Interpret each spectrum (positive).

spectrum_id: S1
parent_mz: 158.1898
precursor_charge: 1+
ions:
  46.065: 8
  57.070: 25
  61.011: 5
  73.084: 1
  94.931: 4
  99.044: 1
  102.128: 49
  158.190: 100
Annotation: Ion C10H24N+, likely [M+H]+ of C10H23N; structure open. Likely class: Organonitrogen compounds. Retention time: 759 s.
Ranked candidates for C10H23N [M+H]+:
- N-butyl-N-ethylbutan-1-amine, CCCCN(CC)CCCC, p=0.06
- N,N-dipropylbutan-1-amine, CCCCN(CCC)CCC, p=0.04
- something else, p=0.90

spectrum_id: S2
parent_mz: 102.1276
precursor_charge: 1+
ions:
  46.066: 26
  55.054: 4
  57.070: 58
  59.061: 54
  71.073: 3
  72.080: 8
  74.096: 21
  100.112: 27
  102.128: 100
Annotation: Ion C6H16N+, likely [M+H]+ of C6H15N; structure open. Likely class: Organonitrogen compounds. Retention time: 855 s.
Ranked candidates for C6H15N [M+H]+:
- N,N-dimethylbutylamine, CCCCN(C)C, p=0.09
- hexylamine, CCCCCCN, p=0.05
- something else, p=0.86

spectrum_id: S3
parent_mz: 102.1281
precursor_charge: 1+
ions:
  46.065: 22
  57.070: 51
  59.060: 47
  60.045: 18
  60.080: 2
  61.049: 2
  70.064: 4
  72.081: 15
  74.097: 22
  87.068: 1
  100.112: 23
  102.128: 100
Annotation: Ion C6H16N+, likely [M+H]+ of C6H15N; structure open. Likely class: Organonitrogen compounds. Retention time: 823 s.
Ranked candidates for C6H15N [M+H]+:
- N,N-dimethylbutylamine, CCCCN(C)C, p=0.39
- Triethylamine, CCN(CC)CC, p=0.24
- something else, p=0.37

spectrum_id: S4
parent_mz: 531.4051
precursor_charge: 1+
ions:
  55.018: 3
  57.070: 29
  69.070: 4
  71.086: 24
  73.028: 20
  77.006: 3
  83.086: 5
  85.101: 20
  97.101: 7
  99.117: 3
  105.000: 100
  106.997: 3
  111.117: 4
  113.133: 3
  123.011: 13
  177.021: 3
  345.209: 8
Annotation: Level 3: C30H58O5S | [M+H]+ | CCCCCCCCCCCCOC(=O)CCSCCC(=O)OCCCCCCC(O)CCCCC or isomer Chain, branch and double-bond positions are not determined. (Organic acids and derivatives > Carboxylic acids and derivatives). Retention time: 675 s.

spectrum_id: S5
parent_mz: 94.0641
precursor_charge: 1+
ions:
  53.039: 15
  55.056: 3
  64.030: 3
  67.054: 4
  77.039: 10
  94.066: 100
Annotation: The ion is C6H8N+. Retention time: 378 s.

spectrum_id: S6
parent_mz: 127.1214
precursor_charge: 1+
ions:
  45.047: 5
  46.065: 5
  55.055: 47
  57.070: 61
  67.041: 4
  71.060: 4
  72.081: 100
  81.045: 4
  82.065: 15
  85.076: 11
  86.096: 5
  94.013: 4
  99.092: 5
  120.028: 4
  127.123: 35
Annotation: Ion C7H15N2+, likely [M+H]+ of C7H14N2; structure open. Retention time: 506 s.
Ranked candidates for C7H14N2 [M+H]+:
- N'-butyl-N-ethylmethanediimine, CCCCN=C=NCC, p=0.06
- CCN=C=NCC(C)C (in silico), p=0.06
- N-butan-2-ylidene-N'-ethylmethanimidamide, CCN=CN=C(C)CC, p=0.03
- N'-tert-butyl-N-ethylmethanediimine, CCN=C=NC(C)(C)C, p=0.03
- something else, p=0.82

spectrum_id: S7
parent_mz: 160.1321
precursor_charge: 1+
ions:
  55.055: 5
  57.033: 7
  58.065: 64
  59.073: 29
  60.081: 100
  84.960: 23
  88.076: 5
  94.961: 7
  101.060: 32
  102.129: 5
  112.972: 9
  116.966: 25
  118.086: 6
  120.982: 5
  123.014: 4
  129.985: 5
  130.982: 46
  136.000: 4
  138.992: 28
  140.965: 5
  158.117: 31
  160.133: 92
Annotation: The ion is C8H18NO2+. Retention time: 56 s.

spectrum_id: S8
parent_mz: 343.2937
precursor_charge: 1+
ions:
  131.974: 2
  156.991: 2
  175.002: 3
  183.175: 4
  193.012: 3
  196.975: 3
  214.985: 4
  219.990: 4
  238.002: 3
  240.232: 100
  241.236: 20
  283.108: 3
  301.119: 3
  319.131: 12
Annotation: The ion is C19H39N2O3+. Retention time: 445 s.

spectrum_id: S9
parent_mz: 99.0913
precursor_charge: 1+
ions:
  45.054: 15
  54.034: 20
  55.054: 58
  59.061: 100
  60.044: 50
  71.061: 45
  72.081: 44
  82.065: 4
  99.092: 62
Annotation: Ion C5H11N2+, likely [M+H]+ of C5H10N2; structure open. Retention time: 870 s.

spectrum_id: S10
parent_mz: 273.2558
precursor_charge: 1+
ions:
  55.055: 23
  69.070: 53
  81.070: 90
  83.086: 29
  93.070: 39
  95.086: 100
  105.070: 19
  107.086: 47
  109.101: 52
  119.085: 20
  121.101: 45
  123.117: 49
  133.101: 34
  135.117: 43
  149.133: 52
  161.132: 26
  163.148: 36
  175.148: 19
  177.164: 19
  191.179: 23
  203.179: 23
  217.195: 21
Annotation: The ion is C20H33+. Retention time: 580 s.

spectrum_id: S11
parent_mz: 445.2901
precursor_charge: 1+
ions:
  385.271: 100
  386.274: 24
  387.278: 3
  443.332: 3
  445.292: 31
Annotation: Ion C25H42NaO5+, likely [M+Na]+ of C25H42O5; structure open. Retention time: 545 s.

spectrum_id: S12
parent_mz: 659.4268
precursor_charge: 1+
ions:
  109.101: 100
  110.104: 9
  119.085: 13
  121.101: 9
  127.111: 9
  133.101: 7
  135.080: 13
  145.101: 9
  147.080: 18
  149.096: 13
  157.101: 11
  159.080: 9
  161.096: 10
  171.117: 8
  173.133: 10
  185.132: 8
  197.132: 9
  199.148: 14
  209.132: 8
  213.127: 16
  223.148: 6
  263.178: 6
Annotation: Level 2: Fucoxanthin | C42H58O6 | [M+H]+ | CC(=O)OC1CC(C)(C)C(=C=CC(C)=CC=CC(C)=CC=CC=C(C)C=CC=C(C)C(=O)CC23OC2(C)CC(O)CC3(C)C)C(C)(O)C1. (Lipids and lipid-like molecules / Prenol lipids). Retention time: 594 s.

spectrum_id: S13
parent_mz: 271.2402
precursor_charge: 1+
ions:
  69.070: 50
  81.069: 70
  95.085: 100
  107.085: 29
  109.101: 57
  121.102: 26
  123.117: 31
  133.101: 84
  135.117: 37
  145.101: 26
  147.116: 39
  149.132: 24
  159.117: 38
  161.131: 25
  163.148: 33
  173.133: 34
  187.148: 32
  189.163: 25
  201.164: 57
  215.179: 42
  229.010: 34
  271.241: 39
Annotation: The ion is C20H31+. Retention time: 496 s.

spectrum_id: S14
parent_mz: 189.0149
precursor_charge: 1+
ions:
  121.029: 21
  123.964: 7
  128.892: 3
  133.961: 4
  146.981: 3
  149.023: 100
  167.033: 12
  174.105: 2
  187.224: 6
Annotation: Ion C8H6NaO4+, likely [M+Na]+ of C8H6O4; structure open. Retention time: 780 s.
Ranked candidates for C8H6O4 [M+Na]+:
- Terephthalic acid, O=C(O)c1ccc(C(=O)O)cc1, p=0.38
- Piperonylic Acid, O=C(O)c1ccc2c(c1)OCO2, p=0.03
- 3-(5-formylfuran-2-yl)prop-2-enoic acid, O=Cc1ccc(C=CC(=O)O)o1, p=0.03
- something else, p=0.56

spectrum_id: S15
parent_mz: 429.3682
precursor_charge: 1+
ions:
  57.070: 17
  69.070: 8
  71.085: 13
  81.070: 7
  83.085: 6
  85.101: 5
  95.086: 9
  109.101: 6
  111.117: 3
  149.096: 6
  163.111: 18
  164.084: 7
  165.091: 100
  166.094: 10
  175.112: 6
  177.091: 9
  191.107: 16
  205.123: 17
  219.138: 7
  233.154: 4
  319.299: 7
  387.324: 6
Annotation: The ion is C29H49O2+. Likely class: Prenol lipids. Retention time: 696 s.
Ranked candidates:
- Cc1c(C)c2c(c(C)c1O)C=CC(C)(CCCC(C)CCCC(C)CCCC(C)C)O2 as [M+H]+, p=0.12
- Tocopherylquinone, CC1=C(C)C(=O)C(CCC(C)(O)CCCC(C)CCCC(C)CCCC(C)C)=C(C)C1=O as [M+H-H2O]+, p=0.09
- Cc1c(C)c2c(c(C)c1O)CCC(C)(CCCC(C)CCCC(C)CCCC(C)(C)O)O2 as [M+H-H2O]+, p=0.04
- 13-hydroxy-alpha-tocopherol, Cc1c(C)c2c(c(C)c1O)CCC(C)(CCCC(C)CCCC(C)CCCC(C)CO)O2 as [M+H-H2O]+, p=0.03
- something else, p=0.72

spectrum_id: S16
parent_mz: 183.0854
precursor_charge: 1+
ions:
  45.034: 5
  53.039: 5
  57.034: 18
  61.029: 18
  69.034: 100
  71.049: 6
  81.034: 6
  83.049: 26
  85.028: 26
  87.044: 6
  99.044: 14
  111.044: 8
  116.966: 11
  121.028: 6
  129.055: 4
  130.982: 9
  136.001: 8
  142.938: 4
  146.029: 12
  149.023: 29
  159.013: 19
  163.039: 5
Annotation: Formula C6H14O6, ion [M+H]+. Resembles Mannitol (OCC(O)C(O)C(O)C(O)CO) but not peak for peak; possibly an isomer. Class: Organic oxygen compounds > Organooxygen compounds. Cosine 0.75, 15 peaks. Retention time: 50 s.

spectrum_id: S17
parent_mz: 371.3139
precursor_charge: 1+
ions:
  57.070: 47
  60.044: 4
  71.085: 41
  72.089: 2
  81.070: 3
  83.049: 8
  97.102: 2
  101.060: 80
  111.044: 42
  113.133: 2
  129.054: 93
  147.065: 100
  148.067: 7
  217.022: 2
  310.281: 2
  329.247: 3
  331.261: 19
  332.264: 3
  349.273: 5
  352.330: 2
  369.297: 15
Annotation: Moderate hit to Di(2-ethylhexyl) adipate, CCCCC(CC)COC(=O)CCCCC(=O)OCC(CC)CCCC; C22H42O4 as [M+H]+. The formula is firmer than the structure. Compound class: Lipids and lipid-like molecules / Fatty Acyls. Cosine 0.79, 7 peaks. Retention time: 645 s.

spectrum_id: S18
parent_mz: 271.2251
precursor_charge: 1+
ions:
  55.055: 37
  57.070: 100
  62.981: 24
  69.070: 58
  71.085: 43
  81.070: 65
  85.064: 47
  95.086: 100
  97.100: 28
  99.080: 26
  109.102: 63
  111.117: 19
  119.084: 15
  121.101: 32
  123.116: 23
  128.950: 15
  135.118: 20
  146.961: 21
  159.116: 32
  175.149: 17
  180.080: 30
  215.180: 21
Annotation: Ion C16H31O3+, likely [M+H]+ of C16H30O3; structure open. Retention time: 524 s.
Ranked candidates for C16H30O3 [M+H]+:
- CCCCCCCCCCCC(=O)OCC=CCO (in silico), p=0.07
- 2-keto palmitic acid, CCCCCCCCCCCCCCC(=O)C(=O)O, p=0.04
- something else, p=0.89

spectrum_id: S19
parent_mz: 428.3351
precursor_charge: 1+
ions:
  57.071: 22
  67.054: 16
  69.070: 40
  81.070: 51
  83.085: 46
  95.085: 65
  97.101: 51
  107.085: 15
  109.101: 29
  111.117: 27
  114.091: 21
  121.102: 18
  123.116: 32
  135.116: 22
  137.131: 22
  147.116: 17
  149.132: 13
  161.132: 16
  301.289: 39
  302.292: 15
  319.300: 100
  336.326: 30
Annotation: The ion is C24H46NO5+. Retention time: 586 s.

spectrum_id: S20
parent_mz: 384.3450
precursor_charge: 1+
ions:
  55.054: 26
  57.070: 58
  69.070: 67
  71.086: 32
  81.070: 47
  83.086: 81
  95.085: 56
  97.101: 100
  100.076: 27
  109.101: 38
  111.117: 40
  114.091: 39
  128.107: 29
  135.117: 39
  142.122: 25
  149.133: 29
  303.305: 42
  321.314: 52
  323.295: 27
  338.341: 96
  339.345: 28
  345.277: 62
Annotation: Ion C23H46NO3+, likely [M+H]+ of C23H45NO3; structure open. Retention time: 610 s.

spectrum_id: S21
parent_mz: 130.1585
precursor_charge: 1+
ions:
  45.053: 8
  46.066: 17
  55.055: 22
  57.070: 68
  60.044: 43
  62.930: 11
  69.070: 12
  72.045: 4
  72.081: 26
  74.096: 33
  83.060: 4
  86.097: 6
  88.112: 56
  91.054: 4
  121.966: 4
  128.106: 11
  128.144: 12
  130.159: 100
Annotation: The ion is C8H20N+. Likely class: Organonitrogen compounds. Retention time: 815 s.

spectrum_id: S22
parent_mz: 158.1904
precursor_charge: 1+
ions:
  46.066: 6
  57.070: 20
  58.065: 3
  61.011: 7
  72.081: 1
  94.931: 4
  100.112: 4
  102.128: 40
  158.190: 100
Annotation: Ion C10H24N+, likely [M+H]+ of C10H23N; structure open. Likely class: Organonitrogen compounds. Retention time: 802 s.
Ranked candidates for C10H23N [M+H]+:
- N-butyl-N-ethylbutan-1-amine, CCCCN(CC)CCCC, p=0.06
- N,N-dipropylbutan-1-amine, CCCCN(CCC)CCC, p=0.04
- something else, p=0.90

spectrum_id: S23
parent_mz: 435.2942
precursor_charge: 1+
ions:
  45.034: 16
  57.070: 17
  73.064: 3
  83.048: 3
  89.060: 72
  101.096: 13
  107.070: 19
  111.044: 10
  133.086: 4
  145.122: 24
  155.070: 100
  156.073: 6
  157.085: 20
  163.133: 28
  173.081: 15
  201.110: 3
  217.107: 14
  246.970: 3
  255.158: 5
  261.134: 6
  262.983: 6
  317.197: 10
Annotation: Level 2: Bis[2-(2-butoxyethoxy)ethyl] hexandioate | C22H42O8 | [M+H]+ | CCCCOCCOCCOC(=O)CCCCC(=O)OCCOCCOCCCC. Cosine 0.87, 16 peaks. Retention time: 530 s.

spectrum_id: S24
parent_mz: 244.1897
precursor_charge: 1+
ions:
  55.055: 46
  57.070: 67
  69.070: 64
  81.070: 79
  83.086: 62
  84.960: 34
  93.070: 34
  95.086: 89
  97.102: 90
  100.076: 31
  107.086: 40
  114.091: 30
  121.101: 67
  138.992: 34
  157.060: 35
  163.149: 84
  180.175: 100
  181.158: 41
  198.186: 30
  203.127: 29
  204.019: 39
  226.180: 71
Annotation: Level 3: related to the [M+H]+ ion of Brassylic acid, O=C(O)CCCCCCCCCCCC(=O)O, with +HN -O (-0.9840 Da). Likely C13H25NO3, observed as [M+H]+. The scaffold is a hypothesis. Retention time: 414 s.

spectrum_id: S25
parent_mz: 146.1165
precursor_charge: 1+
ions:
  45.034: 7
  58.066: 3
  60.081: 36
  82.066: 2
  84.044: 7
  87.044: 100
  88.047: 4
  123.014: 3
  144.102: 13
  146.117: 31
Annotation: The ion is C7H16NO2+. Retention time: 45 s.

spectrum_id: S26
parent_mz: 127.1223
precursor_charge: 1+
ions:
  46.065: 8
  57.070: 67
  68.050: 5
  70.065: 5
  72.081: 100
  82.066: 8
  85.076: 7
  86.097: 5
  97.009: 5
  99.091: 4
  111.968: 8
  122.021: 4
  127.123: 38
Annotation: Ion formula probably C7H15N2+. Retention time: 485 s.
Ranked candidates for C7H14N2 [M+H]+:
- CCN=C=NCC(C)C (in silico), p=0.07
- N'-butyl-N-ethylmethanediimine, CCCCN=C=NCC, p=0.05
- something else, p=0.88

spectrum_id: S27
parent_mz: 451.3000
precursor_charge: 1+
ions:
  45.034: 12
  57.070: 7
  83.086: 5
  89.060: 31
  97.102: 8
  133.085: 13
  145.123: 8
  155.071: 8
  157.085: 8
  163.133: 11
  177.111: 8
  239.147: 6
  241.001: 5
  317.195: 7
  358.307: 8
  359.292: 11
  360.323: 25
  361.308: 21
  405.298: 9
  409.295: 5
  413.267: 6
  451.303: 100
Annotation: Ion C24H44NaO6+, likely [M+Na]+ of C24H44O6; structure open. Retention time: 599 s.
Ranked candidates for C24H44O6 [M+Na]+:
- Sorbitan monooleate, CCCCCCCCC=CCCCCCCCC(=O)OCC(O)C1OCC(O)C1O, p=0.08
- Stearolac, CCCCCCCCCCCCCCCCCC(=O)OC(C)C(=O)OC(C)C(=O)O, p=0.04
- something else, p=0.88

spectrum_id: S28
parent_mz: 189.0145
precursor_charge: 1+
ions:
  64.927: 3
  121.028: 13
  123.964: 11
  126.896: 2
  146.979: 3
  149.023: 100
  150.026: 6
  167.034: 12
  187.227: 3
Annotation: Ion C8H6NaO4+, likely [M+Na]+ of C8H6O4; structure open. Retention time: 841 s.
Ranked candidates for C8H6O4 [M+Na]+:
- Terephthalic acid, O=C(O)c1ccc(C(=O)O)cc1, p=0.38
- Piperonylic Acid, O=C(O)c1ccc2c(c1)OCO2, p=0.03
- 3-(5-formylfuran-2-yl)prop-2-enoic acid, O=Cc1ccc(C=CC(=O)O)o1, p=0.03
- something else, p=0.56

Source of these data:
Species: Taonia atomaria
Acquired on: LCMS-qTOF
Study design: Surface metabolites of the brown alga Taonia atomaria were extracted by a brief methanol rinse and profiled by LC-MS as part of the COHESION project.
Preparation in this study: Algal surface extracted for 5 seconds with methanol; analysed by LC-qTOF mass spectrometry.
Material: algal surface extract
Extract: methanol, 5 s surface rinse
Title: Taonia atomaria COHESION project surface extract
Keywords: Seaweed, Surface, Brown algae, Surface metabolites
